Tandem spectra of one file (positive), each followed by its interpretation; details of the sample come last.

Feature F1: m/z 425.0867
273.039 <999> C14H9O6+ / 425.086 <259> C22H17O9+ (precursor) / 123.044 <70> C7H7O2+ / 303.050 <60> C15H11O7+ / 147.044 <46> C9H7O2+ / 273.069 <36> / 273.009 <27>
Assignment: Likely formula C22H16O9 ([M+H]+, ion C22H17O9+). Class: Flavonoids.
Possible structures for C22H16O9 [M+H]+ (probability): O=c1oc2cc(O)c3c(c2c2cc(O)c(O)cc12)OC(c1ccc(O)c(O)c1)C(O)C3, p=0.48 | other, p=0.52

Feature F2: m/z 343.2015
343.201 <999> C20H27N2O3+ (precursor) / 110.096 <408> C7H12N+ / 136.112 <199> C9H14N+ / 325.191 <196> C20H25N2O2+ (H2O lost) / 108.081 <47> C7H10N+ / 95.073 <42> / 81.070 <39> C6H9+ / 190.086 <39> C11H12NO2+
191.034 <36> / 82.066 <33> C5H8N+ / 174.092 <24> C11H12NO+ / 94.065 <23> C6H8N+ / 256.133 <22> C16H18NO2+ (C4H9NO lost) / 204.101 <22>
Assignment: Likely formula C20H26N2O3 ([M+H]+, ion C20H27N2O3+).
Possible structures for C20H26N2O3 [M+H]+ (probability): C=CC1CN2CCC1CC2C(O)C1=CC(O)Nc2ccc(OC)cc21, p=0.11 | other, p=0.89

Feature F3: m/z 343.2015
343.201 <999> C20H27N2O3+ (precursor) / 110.096 <411> C7H12N+ / 136.112 <205> C9H14N+ / 325.191 <186> C20H25N2O2+ (H2O lost) / 108.081 <43> C7H10N+ / 95.073 <42> / 81.070 <31> C6H9+ / 190.086 <30> C11H12NO2+
94.065 <28> C6H8N+ / 174.092 <27> C11H12NO+ / 82.066 <18> C5H8N+ / 204.101 <17> C12H14NO2+ / 92.026 <17> / 256.133 <16> C16H18NO2+ (C4H9NO lost)
Assignment: Likely formula C20H26N2O3 ([M+H]+, ion C20H27N2O3+).
Possible structures for C20H26N2O3 [M+H]+ (probability): C=CC1CN2CCC1CC2C(O)C1=CC(O)Nc2ccc(OC)cc21, p=0.11 | other, p=0.89

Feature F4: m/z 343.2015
343.201 <999> C20H27N2O3+ (precursor) / 110.096 <425> C7H12N+ / 191.033 <319> / 325.190 <197> / 136.112 <190> C9H14N+ / 108.081 <80> C7H10N+ / 81.070 <41> C6H9+ / 190.086 <39> C11H12NO2+
95.073 <38> / 221.044 <31> / 174.091 <30> C11H12NO+ / 82.065 <28> C5H8N+ / 232.096 <27> C13H14NO3+ / 152.107 <27> C9H14NO+
Assignment: Likely formula C20H26N2O3 ([M+H]+, ion C20H27N2O3+).
Possible structures for C20H26N2O3 [M+H]+ (probability): C=CC1CN2CCC1CC2C(O)C1=CC(O)Nc2ccc(OC)cc21, p=0.11 | other, p=0.89

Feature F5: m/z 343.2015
343.201 <999> C20H27N2O3+ (precursor) / 108.081 <686> C7H10N+ / 152.107 <375> C9H14NO+ / 191.034 <179> / 110.096 <178> C7H12N+ / 82.066 <172> C5H8N+ / 282.148 <137> / 256.133 <97> C16H18NO2+ (C4H9NO lost)
121.064 <85> C8H9O+ / 109.065 <85> C7H9O+ / 94.065 <77> C6H8N+ / 174.091 <77> C11H12NO+ / 126.091 <70> C7H12NO+ / 134.097 <65> C9H12N+
Assignment: Likely formula C20H26N2O3 ([M+H]+, ion C20H27N2O3+).

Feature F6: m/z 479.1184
317.065 <999> C16H13O7+ / 302.042 <381> C15H10O7+• / 479.117 <150> C22H23O12+ (precursor) / 317.103 <41> C17H17O6+
Assignment: Ion formula C22H23O12+; adduct and structure open. Class: Flavonoids.

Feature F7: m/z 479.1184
317.065 <999> C16H13O7+ / 302.040 <330> / 181.050 <179> C9H9O4+ / 479.121 <131> C22H23O12+ (precursor)
Assignment: Ion formula C22H23O12+; adduct and structure open.

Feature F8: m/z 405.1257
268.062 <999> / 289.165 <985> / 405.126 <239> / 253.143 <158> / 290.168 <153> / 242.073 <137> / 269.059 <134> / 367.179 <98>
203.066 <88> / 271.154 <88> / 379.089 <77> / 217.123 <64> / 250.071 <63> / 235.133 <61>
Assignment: No annotation.

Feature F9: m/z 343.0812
191.034 <999> C10H7O4+ / 343.081 <563> C18H15O7+ (precursor) / 108.081 <220> / 152.107 <110> / 123.044 <103> C7H7O2+ / 147.044 <88> C9H7O2+ / 221.044 <84> C11H9O5+ / 110.096 <53>
82.065 <38> / 179.034 <37> / 203.034 <36> / 165.055 <34> / 119.049 <32> / 282.148 <32>
Assignment: Likely formula C18H14O7 ([M+H]+, ion C18H15O7+). Class: Flavonoids.
Possible structures for C18H14O7 [M+H]+ (probability): O=c1ccc2c(O)cc3c(c2o1)CC(O)C(c1ccc(O)c(O)c1)O3, p=0.14 | Phyllocoumarin, O=c1ccc2c3c(c(O)cc2o1)CC(O)C(c1ccc(O)c(O)c1)O3, p=0.10 | other, p=0.76

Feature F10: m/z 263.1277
199.111 <999> C14H15O+ (CH2O2 + H2O lost) / 263.127 <966> C15H19O4+ (precursor) / 227.107 <657> C15H15O2+ (2 H2O lost) / 245.117 <612> C15H17O3+ (H2O lost) / 198.957 <574> / 92.027 <555> / 123.080 <545> C8H11O+ / 79.022 <523>
173.096 <482> C12H13O+ (C3H6O3 lost) / 152.951 <439> / 131.085 <340> C10H11+ / 107.085 <338> C8H11+ / 135.081 <337> C9H11O+
Assignment: Ion formula C15H19O4+; adduct and structure open.

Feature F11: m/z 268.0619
79.022 <999> C2H7OS+ / 116.005 <250> / 146.007 <240> C5H5FNOS+ / 125.010 <82> / 92.028 <62> / 107.000 <54> / 190.048 <49> C8H7F3NO+ (C2H6OS lost) / 137.001 <44>
199.052 <43>
Assignment: Formula only (level 4): ion C10H13F3NO2S+; adduct uncertain. May be an in-source fragment of F8.

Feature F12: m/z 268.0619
79.022 <999> C2H7OS+ / 116.005 <287> / 146.007 <250> / 199.053 <64> / 125.011 <55> / 137.002 <54> / 92.027 <53>
Assignment: Precursor ion composition C10H13F3NO2S+; no structure assigned. Co-elutes with F8, which gives this ion as a fragment: possibly formed in the source.

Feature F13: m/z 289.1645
235.133 <999> C14H19O3+ (3 H2O lost) / 79.022 <933> / 217.122 <836> C14H17O2+ (H8O4 lost) / 121.065 <689> C8H9O+ / 253.144 <680> C14H21O4+ (2 H2O lost) / 193.123 <422> C12H17O2+ (C2H8O4 lost) / 95.086 <389> C7H11+ / 211.133 <382> C12H19O3+ (C2H6O3 lost)
175.113 <357> C12H15O+ / 93.070 <346> C7H9+ / 169.122 <333> C10H17O2+ / 199.112 <312> C14H15O+ (H10O5 lost) / 81.070 <308> C6H9+ / 146.007 <291>
Assignment: Likely formula C14H24O6 ([M+H]+, ion C14H25O6+).
Possible structures for C14H24O6 [M+H]+ (probability): 3,10-dihydroxy-4,9-dimethyldodec-6-enedioic acid, CC(CC=CCC(C)C(O)CC(=O)O)C(O)CC(=O)O, p=0.32 | other, p=0.68

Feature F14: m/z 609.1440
301.071 <999> C16H13O6+ / 286.047 <281> C15H10O6+• / 463.124 <88> C22H23O11+ / 477.103 <86> C22H21O12+
Assignment: Likely formula C27H28O16 ([M+H]+, ion C27H29O16+).

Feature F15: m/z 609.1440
301.071 <999> C16H13O6+ / 286.047 <212> C15H10O6+• / 463.123 <99> C22H23O11+ / 477.103 <81> C22H21O12+ / 85.029 <21> / 301.035 <20>
Assignment: Likely formula C27H28O16 ([M+H]+, ion C27H29O16+).

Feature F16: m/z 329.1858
329.186 <999> C19H25N2O3+ (precursor) / 136.112 <91> C9H14N+ / 124.076 <77> C7H10NO+ / 160.076 <70> C10H10NO+ / 134.096 <58> C9H12N+ / 110.096 <49> C7H12N+ / 108.081 <47> C7H10N+ / 311.176 <47> C19H23N2O2+ (H2O lost)
226.122 <38> C15H16NO+ / 79.022 <33> / 98.984 <25> / 79.054 <22> C6H7+ / 107.085 <20> C8H11+ / 82.065 <20> C5H8N+
Assignment: Likely formula C19H24N2O3 ([M+H]+, ion C19H25N2O3+).

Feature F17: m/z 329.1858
329.186 <999> C19H25N2O3+ (precursor) / 136.112 <95> C9H14N+ / 124.076 <74> C7H10NO+ / 311.175 <61> C19H23N2O2+ (H2O lost) / 160.076 <56> C10H10NO+ / 110.096 <56> C7H12N+ / 108.081 <49> C7H10N+ / 134.096 <39> C9H12N+
98.984 <36> / 150.091 <33> C9H12NO+ / 174.091 <28> C11H12NO+
Assignment: Likely formula C19H24N2O3 ([M+H]+, ion C19H25N2O3+).

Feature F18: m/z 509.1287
347.076 <999> C17H15O8+ / 332.053 <283> C16H12O8+• / 85.029 <100> C4H5O2+ / 92.029 <36> / 69.034 <29> / 97.029 <28>
Assignment: Ion formula C23H25O13+; adduct and structure open. Class: Flavonoids.

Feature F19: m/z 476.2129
115.039 <999> C5H7O3+ / 133.050 <834> C5H9O4+ / 87.045 <514> C4H7O2+ / 69.034 <483> C4H5O+ / 97.029 <465> C5H5O2+ / 85.029 <359> C4H5O2+ / 92.027 <324> / 165.092 <291> C10H13O2+
137.060 <175> C8H9O2+ / 150.077 <164> C5H12NO4+
Assignment: Likely formula C21H30O11 ([M+NH4]+, ion C21H34NO11+).
Possible structures for C21H30O11 [M+NH4]+ (probability): 2-Methoxy-4-allylphenyl 6-O-apio-furanosyl-glucopyranoside, C=CCc1ccc(OC2OC(COC3OCC(O)(CO)C3O)C(O)C(O)C2O)c(OC)c1, p=0.50 | Gein, C=CCc1ccc(OC2OC(COC3OCC(O)C(O)C3O)C(O)C(O)C2O)c(OC)c1, p=0.04 | other, p=0.46

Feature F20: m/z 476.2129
115.039 <999> C5H7O3+ / 133.049 <994> C5H9O4+ / 87.044 <464> C4H7O2+ / 165.091 <432> C10H13O2+ / 97.028 <427> C5H5O2+ / 69.034 <425> C4H5O+ / 85.028 <340> C4H5O2+
Assignment: Likely formula C21H30O11 ([M+NH4]+, ion C21H34NO11+).
Possible structures for C21H30O11 [M+NH4]+ (probability): 2-Methoxy-4-allylphenyl 6-O-apio-furanosyl-glucopyranoside, C=CCc1ccc(OC2OC(COC3OCC(O)(CO)C3O)C(O)C(O)C2O)c(OC)c1, p=0.50 | Gein, C=CCc1ccc(OC2OC(COC3OCC(O)C(O)C3O)C(O)C(O)C2O)c(OC)c1, p=0.04 | other, p=0.46

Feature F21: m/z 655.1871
347.076 <999> C17H15O8+ / 85.029 <119> C4H5O2+ / 71.050 <63> C4H7O+ / 332.053 <56> / 286.048 <32> / 331.044 <31> / 129.055 <25> / 314.042 <22>
Assignment: Ion formula C29H35O17+; adduct and structure open. Class: Flavonoids.

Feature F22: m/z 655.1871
347.076 <999> C17H15O8+ / 85.029 <100> C4H5O2+ / 71.050 <68> C4H7O+ / 331.043 <41> / 332.053 <33> / 286.048 <25>
Assignment: Ion formula C29H35O17+; adduct and structure open. Class: Flavonoids.

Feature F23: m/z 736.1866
163.039 <999> C9H7O3+ / 323.055 <373> C18H11O6+ / 181.049 <325> C9H9O4+ / 521.105 <175> / 92.025 <106> C6H4O+• / 341.065 <106> C18H13O7+ / 92.031 <105> / 139.039 <103> C7H7O3+
Assignment: Likely formula C36H30O16 ([M+NH4]+, ion C36H34NO16+).
Possible structures for C36H30O16 [M+NH4]+ (probability): Salvianolic acid B, O=C(C=Cc1ccc(O)c2c1C(C(=O)OC(Cc1ccc(O)c(O)c1)C(=O)O)C(c1ccc(O)c(O)c1)O2)OC(Cc1ccc(O)c(O)c1)C(=O)O, p=0.21 | other, p=0.79

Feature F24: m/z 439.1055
163.039 <999> C9H7O3+ / 79.022 <587> C2H7OS+ / 135.044 <61> C8H7O2+ / 145.028 <60> C9H5O2+ / 139.039 <29> / 181.049 <25> / 63.998 <21>
Assignment: Formula only (level 4): ion C20H23O9S+; adduct uncertain.

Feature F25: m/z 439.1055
163.039 <999> C9H7O3+ / 79.022 <596> C2H7OS+ / 135.044 <52> C8H7O2+ / 145.028 <51> C9H5O2+ / 139.039 <23> / 63.998 <21>
Assignment: The ion is best explained as C20H23O9S+.

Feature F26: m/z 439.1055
163.039 <999> C9H7O3+ / 79.022 <591> C2H7OS+ / 135.044 <62> C8H7O2+ / 145.028 <56> C9H5O2+ / 139.039 <34> / 63.998 <24>
Assignment: Precursor ion composition C20H23O9S+; no structure assigned.

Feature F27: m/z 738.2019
163.039 <999> C9H7O3+ / 135.044 <44> C8H7O2+ / 361.094 <43> / 181.050 <35> / 145.029 <34> / 92.028 <26> / 139.039 <26>
Assignment: Likely formula C36H32O16 ([M+NH4]+, ion C36H36NO16+).
Possible structures for C36H32O16 [M+NH4]+ (probability): O=C(O)C(Cc1ccc(O)c(O)c1)OC(=O)C1C(c2ccc(O)c(O)c2)C(C(=O)OC(Cc2ccc(O)c(O)c2)C(=O)O)C1c1ccc(O)c(O)c1, p=0.19 | Sagerinic acid, O=C(O)C(Cc1ccc(O)c(O)c1)OC(=O)C1C(C(=O)OC(Cc2ccc(O)c(O)c2)C(=O)O)C(c2ccc(O)c(O)c2)C1c1ccc(O)c(O)c1, p=0.15 | other, p=0.66

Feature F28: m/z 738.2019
163.039 <999> C9H7O3+ / 361.092 <49> C18H17O8+ / 145.028 <35> / 135.044 <32> / 181.049 <28> / 139.039 <26>
Assignment: Likely formula C36H32O16 ([M+NH4]+, ion C36H36NO16+).
Possible structures for C36H32O16 [M+NH4]+ (probability): O=C(O)C(Cc1ccc(O)c(O)c1)OC(=O)C1C(c2ccc(O)c(O)c2)C(C(=O)OC(Cc2ccc(O)c(O)c2)C(=O)O)C1c1ccc(O)c(O)c1, p=0.19 | Sagerinic acid, O=C(O)C(Cc1ccc(O)c(O)c1)OC(=O)C1C(C(=O)OC(Cc2ccc(O)c(O)c2)C(=O)O)C(c2ccc(O)c(O)c2)C1c1ccc(O)c(O)c1, p=0.15 | other, p=0.66

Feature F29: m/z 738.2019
163.039 <999> C9H7O3+ / 361.091 <42> C18H17O8+ / 145.028 <35> / 135.044 <34> / 139.039 <26> / 181.050 <22>
Assignment: Likely formula C36H32O16 ([M+NH4]+, ion C36H36NO16+).
Possible structures for C36H32O16 [M+NH4]+ (probability): O=C(O)C(Cc1ccc(O)c(O)c1)OC(=O)C1C(c2ccc(O)c(O)c2)C(C(=O)OC(Cc2ccc(O)c(O)c2)C(=O)O)C1c1ccc(O)c(O)c1, p=0.19 | Sagerinic acid, O=C(O)C(Cc1ccc(O)c(O)c1)OC(=O)C1C(C(=O)OC(Cc2ccc(O)c(O)c2)C(=O)O)C(c2ccc(O)c(O)c2)C1c1ccc(O)c(O)c1, p=0.15 | other, p=0.66

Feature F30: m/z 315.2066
110.096 <999> C7H12N+ / 315.206 <792> C19H27N2O2+ (precursor) / 154.123 <222> C9H16NO+ / 254.154 <202> C17H20NO+ (C2H7NO lost) / 111.080 <164> C7H11O+ / 226.122 <136> C15H16NO+ (C4H11NO lost) / 297.196 <70> C19H25N2O+ (H2O lost) / 83.049 <57> C5H7O+
84.081 <43> C5H10N+ / 138.128 <40> C9H16N+ / 144.081 <29> / 279.185 <25> / 208.112 <23>
Assignment: Likely formula C19H26N2O2 ([M+H]+, ion C19H27N2O2+).
